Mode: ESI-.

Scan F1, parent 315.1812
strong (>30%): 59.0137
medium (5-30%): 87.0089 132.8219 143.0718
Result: The ion is C16H27O6-. Confidence 0.99. Elutes at 1.9 min. Collision energy 30.
Assigned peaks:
- 59.0137: C2H3O2-
- 87.0089: C3H3O3-
- 143.0718: C7H11O3-

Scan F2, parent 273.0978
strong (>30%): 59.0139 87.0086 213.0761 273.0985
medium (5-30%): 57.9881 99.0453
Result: The ion is C12H17O7-. Confidence 0.96. Elutes at 2.0 min. Collision energy 30.
Assigned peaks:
- 59.0139: C2H3O2-
- 87.0086: C3H3O3-
- 99.0453: C5H7O2-
- 213.0761: C10H13O5-
- 273.0985: precursor

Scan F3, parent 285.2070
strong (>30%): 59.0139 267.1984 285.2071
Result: The ion is C16H29O4-. Confidence 0.99. Elutes at 1.9 min. Collision energy 30.
Assigned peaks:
- 59.0139: C2H3O2-
- 285.2071: precursor

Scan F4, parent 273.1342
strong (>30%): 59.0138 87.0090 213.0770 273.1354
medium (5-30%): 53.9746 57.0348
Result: The ion is C13H21O6-. Confidence 1.00. Elutes at 2.0 min. Collision energy 30.
Assigned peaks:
- 57.0348: C3H5O-
- 59.0138: C2H3O2-
- 87.0090: C3H3O3-
- 213.0770: C10H13O5-
- 273.1354: precursor

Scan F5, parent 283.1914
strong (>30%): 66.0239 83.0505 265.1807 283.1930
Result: The ion is C16H27O4-. Confidence 0.90. Elutes at 1.9 min. Collision energy 30.
Chance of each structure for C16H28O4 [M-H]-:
- 12-(3-acetyloxiran-2-yl)dodecanoic acid, CC(=O)C1OC1CCCCCCCCCCCC(=O)O, p=18%
- C=C(O)C(C)CC(O)CCC1OC(CCCO)CC1=C, p=5%
- something else, p=77%
Assigned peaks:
- 83.0505: C5H7O-
- 265.1807: C16H25O3-
- 283.1930: precursor

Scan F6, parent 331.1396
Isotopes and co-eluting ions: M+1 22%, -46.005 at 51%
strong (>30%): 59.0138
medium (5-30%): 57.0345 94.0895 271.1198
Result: The ion is C15H23O8-. Confidence 0.99. Elutes at 1.9 min. Collision energy 30.
Assigned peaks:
- 57.0345: C3H5O-
- 59.0138: C2H3O2-

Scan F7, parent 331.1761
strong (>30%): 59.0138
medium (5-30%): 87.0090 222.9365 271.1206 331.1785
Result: The ion is C16H27O7-. Confidence 0.98. Elutes at 1.9 min. Collision energy 30.
Assigned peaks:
- 59.0138: C2H3O2-
- 87.0090: C3H3O3-
- 331.1785: precursor

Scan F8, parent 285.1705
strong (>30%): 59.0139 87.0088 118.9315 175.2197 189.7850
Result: The ion is C15H25O5-. Confidence 0.91. Elutes at 1.8 min. Collision energy 30.
Assigned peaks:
- 59.0139: C2H3O2-
- 87.0088: C3H3O3-

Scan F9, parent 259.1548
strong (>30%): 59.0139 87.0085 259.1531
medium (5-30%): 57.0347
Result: The ion is C13H23O5-. Confidence 0.99. Elutes at 1.9 min. Collision energy 30.
Assigned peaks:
- 57.0347: C3H5O-
- 59.0139: C2H3O2-
- 87.0085: C3H3O3-
- 259.1531: precursor

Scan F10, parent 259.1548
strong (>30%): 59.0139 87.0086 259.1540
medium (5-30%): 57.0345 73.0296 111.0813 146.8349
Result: The ion is C13H23O5-. Confidence 1.00. Elutes at 1.8 min. Collision energy 30.
Assigned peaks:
- 57.0345: C3H5O-
- 59.0139: C2H3O2-
- 73.0296: C3H5O2-
- 87.0086: C3H3O3-
- 111.0813: C7H11O-
- 259.1540: precursor

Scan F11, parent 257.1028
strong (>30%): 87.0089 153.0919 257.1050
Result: The ion is C12H17O6-. Confidence 0.94. Elutes at 1.8 min. Collision energy 30.
Assigned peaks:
- 87.0089: C3H3O3-
- 153.0919: C9H13O2-
- 257.1050: precursor

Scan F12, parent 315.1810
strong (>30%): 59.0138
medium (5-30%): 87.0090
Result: The ion is C16H27O6-. Confidence 0.99. Elutes at 1.8 min. Collision energy 30.
Assigned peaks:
- 59.0138: C2H3O2-
- 87.0090: C3H3O3-

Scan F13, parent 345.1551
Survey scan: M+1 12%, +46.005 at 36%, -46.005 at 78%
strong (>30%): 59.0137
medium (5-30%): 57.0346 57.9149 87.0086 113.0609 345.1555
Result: The ion is C16H25O8-. Confidence 0.97. Elutes at 1.9 min. Collision energy 30.
Assigned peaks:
- 57.0346: C3H5O-
- 59.0137: C2H3O2-
- 87.0086: C3H3O3-
- 113.0609: C6H9O2-
- 345.1555: precursor

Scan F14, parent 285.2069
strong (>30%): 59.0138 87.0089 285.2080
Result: The ion is C16H29O4-. Confidence 0.99. Elutes at 1.8 min. Collision energy 30.
Assigned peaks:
- 59.0138: C2H3O2-
- 87.0089: C3H3O3-
- 285.2080: precursor

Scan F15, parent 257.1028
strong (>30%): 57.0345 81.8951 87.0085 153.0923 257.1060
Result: The ion is C12H17O6-. Confidence 0.94. Elutes at 1.9 min. Collision energy 30.
Assigned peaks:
- 57.0345: C3H5O-
- 87.0085: C3H3O3-
- 153.0923: C9H13O2-
- 257.1060: precursor

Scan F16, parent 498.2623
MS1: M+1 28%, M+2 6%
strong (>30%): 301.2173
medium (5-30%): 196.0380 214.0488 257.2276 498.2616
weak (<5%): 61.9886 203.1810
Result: Level 3: LPE 20:5 | C25H42NO7P | [M-H]-. Elutes at 1.9 min. Collision energy 30.
Assigned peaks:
- 196.0380: C5H11NO5P-
- 203.1810: C15H23-
- 214.0488: C5H13NO6P-
- 257.2276: C19H29-
- 301.2173: C20H29O2-
- 498.2616: precursor

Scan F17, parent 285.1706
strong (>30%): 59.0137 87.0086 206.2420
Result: The ion is C15H25O5-. Confidence 0.92. Elutes at 2.0 min. Collision energy 30.
Assigned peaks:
- 59.0137: C2H3O2-
- 87.0086: C3H3O3-

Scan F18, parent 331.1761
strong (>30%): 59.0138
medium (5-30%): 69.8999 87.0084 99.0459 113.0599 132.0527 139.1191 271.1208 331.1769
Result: The ion is C16H27O7-. Confidence 0.98. Elutes at 2.0 min. Collision energy 30.
Assigned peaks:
- 59.0138: C2H3O2-
- 87.0084: C3H3O3-
- 99.0459: C5H7O2-
- 113.0599: C6H9O2-
- 331.1769: precursor

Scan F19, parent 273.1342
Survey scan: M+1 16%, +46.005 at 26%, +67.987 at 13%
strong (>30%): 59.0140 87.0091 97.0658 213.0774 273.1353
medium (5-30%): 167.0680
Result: The ion is C13H21O6-. Confidence 0.98. Elutes at 1.8 min. Collision energy 30.
Assigned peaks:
- 59.0140: C2H3O2-
- 87.0091: C3H3O3-
- 97.0658: C6H9O-
- 213.0774: C10H13O5-
- 273.1353: precursor

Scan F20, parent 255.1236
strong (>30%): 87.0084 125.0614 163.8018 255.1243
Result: The ion is C13H19O5-. Confidence 0.93. Elutes at 1.9 min. Collision energy 30.
Chance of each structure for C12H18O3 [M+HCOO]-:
- CC1C(=O)CCC2(C)C(=O)CCCC12O, p=18%
- something else, p=82%
Assigned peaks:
- 87.0084: C3H3O3-
- 125.0614: C7H9O2-
- 255.1243: precursor

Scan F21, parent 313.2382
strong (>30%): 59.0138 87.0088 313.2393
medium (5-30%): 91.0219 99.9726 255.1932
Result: The ion is C18H33O4-. Confidence 0.94. Elutes at 1.9 min. Collision energy 30.
Assigned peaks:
- 59.0138: C2H3O2-
- 87.0088: C3H3O3-
- 313.2393: precursor

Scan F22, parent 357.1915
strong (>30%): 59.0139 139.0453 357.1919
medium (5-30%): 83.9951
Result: The ion is C18H29O7-. Confidence 0.92. Elutes at 1.9 min. Collision energy 30.
Assigned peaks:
- 59.0139: C2H3O2-
- 357.1919: precursor

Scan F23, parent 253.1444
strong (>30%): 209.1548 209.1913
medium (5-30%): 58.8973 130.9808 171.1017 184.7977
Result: Ion C14H21O4-, likely [M-H]- of C14H22O4; structure open. Confidence 0.95. Elutes at 2.0 min. Collision energy 30.
Chance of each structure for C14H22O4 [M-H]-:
- C=C1C(=O)OC(CCCCCCCC)C1C(=O)O, p=26%
- 4-methyl-2-octyl-5-oxo-2H-furan-3-carboxylic acid, CCCCCCCCC1OC(=O)C(C)=C1C(=O)O, p=5%
- something else, p=69%
Assigned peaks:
- 171.1017: C9H15O3-
- 209.1548: C13H21O2-

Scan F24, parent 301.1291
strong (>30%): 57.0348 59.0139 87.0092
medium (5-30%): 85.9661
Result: The ion is C14H21O7-. Confidence 0.98. Elutes at 2.0 min. Collision energy 30.
Assigned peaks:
- 57.0348: C3H5O-
- 59.0139: C2H3O2-
- 87.0092: C3H3O3-

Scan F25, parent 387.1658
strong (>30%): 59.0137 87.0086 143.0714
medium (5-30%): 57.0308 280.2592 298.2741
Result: The ion is C18H27O9-. Confidence 0.99. Elutes at 1.8 min. Collision energy 30.
Assigned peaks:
- 59.0137: C2H3O2-
- 87.0086: C3H3O3-
- 143.0714: C7H11O3-

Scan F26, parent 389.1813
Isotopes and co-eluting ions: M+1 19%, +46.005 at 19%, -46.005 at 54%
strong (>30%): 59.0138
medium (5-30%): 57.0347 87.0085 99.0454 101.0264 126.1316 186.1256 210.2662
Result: Tentative composition C18H29O9-. Confidence 0.87. Elutes at 1.9 min. Collision energy 30.
Assigned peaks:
- 57.0347: C3H5O-
- 59.0138: C2H3O2-
- 87.0085: C3H3O3-
- 99.0454: C5H7O2-

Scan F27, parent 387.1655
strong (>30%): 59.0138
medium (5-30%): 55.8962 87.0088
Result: The ion is C18H27O9-. Confidence 0.92. Elutes at 2.0 min. Collision energy 30.
Assigned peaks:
- 59.0138: C2H3O2-
- 87.0088: C3H3O3-

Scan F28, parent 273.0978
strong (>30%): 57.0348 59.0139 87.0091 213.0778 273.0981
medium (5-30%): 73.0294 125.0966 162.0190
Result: The ion is C12H17O7-. Confidence 0.99. Elutes at 1.9 min. Collision energy 30.
Assigned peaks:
- 57.0348: C3H5O-
- 59.0139: C2H3O2-
- 73.0294: C3H5O2-
- 87.0091: C3H3O3-
- 125.0966: C8H13O-
- 213.0778: C10H13O5-
- 273.0981: precursor

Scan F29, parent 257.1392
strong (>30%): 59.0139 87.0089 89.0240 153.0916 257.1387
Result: The ion is C13H21O5-. Confidence 0.97. Elutes at 1.9 min. Collision energy 30.
Assigned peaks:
- 59.0139: C2H3O2-
- 87.0089: C3H3O3-
- 89.0240: C3H5O3-
- 153.0916: C9H13O2-
- 257.1387: precursor

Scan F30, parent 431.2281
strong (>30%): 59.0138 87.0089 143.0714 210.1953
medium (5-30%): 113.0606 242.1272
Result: The ion is C21H35O9-. Confidence 0.95. Elutes at 1.9 min. Collision energy 30.
Assigned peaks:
- 59.0138: C2H3O2-
- 87.0089: C3H3O3-
- 113.0606: C6H9O2-
- 143.0714: C7H11O3-

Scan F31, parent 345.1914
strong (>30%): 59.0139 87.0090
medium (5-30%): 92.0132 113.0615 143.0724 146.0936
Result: The ion is C17H29O7-. Confidence 0.97. Elutes at 1.9 min. Collision energy 30.
Assigned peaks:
- 59.0139: C2H3O2-
- 87.0090: C3H3O3-
- 113.0615: C6H9O2-

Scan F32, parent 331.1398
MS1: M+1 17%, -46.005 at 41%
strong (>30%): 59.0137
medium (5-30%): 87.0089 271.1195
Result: The ion is C15H23O8-. Confidence 0.99. Elutes at 1.8 min. Collision energy 30.
Assigned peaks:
- 59.0137: C2H3O2-
- 87.0089: C3H3O3-
- 271.1195: C13H19O6-

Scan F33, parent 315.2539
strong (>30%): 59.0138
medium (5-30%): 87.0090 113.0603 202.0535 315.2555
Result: The ion is C18H35O4-. Confidence 0.98. Elutes at 1.9 min. Collision energy 30.
Assigned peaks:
- 59.0138: C2H3O2-
- 87.0090: C3H3O3-
- 113.0603: C6H9O2-
- 315.2555: precursor

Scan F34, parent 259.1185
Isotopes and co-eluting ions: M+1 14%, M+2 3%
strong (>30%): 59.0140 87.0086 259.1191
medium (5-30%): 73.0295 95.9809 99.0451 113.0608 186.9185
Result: The ion is C12H19O6-. Confidence 1.00. Elutes at 1.9 min. Collision energy 30.
Assigned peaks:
- 59.0140: C2H3O2-
- 73.0295: C3H5O2-
- 87.0086: C3H3O3-
- 99.0451: C5H7O2-
- 113.0608: C6H9O2-
- 259.1191: precursor

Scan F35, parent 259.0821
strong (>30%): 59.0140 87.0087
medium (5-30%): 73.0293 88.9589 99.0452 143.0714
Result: The ion is C11H15O7-. Confidence 0.99. Elutes at 1.9 min. Collision energy 30.
Assigned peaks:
- 59.0140: C2H3O2-
- 73.0293: C3H5O2-
- 87.0087: C3H3O3-
- 99.0452: C5H7O2-
- 143.0714: C7H11O3-

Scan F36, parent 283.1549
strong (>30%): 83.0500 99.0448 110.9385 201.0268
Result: The ion is C15H23O5-. Confidence 0.96. Elutes at 2.0 min. Collision energy 30.
Assigned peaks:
- 83.0500: C5H7O-
- 99.0448: C5H7O2-

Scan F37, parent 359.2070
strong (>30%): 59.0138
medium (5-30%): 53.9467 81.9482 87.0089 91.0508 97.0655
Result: The ion is C18H31O7-. Confidence 0.98. Elutes at 1.9 min. Collision energy 30.
Assigned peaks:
- 59.0138: C2H3O2-
- 87.0089: C3H3O3-
- 97.0655: C6H9O-

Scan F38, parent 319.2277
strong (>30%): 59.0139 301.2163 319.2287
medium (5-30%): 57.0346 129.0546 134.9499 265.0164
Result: The ion is C20H31O3-. Confidence 0.99. Elutes at 1.9 min. Collision energy 30.
Assigned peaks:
- 57.0346: C3H5O-
- 59.0139: C2H3O2-
- 301.2163: C20H29O2-
- 319.2287: precursor

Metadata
MS platform: Thermo Orbitrap ID-X Tribrid
Preparation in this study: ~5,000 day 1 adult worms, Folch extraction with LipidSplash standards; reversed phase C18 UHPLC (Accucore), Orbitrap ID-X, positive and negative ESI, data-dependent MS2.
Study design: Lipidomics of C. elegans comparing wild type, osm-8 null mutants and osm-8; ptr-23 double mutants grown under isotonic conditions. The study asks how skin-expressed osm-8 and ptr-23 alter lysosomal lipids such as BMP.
Sample metadata: run type: pooled QC; method: negative mode lipidomics, C18; material: Worms; chromatography: Reversed phase; Thermo Accucore Vanquish C18+ UHPLC (100 x 2.1mm, 1.5um)
Dataset: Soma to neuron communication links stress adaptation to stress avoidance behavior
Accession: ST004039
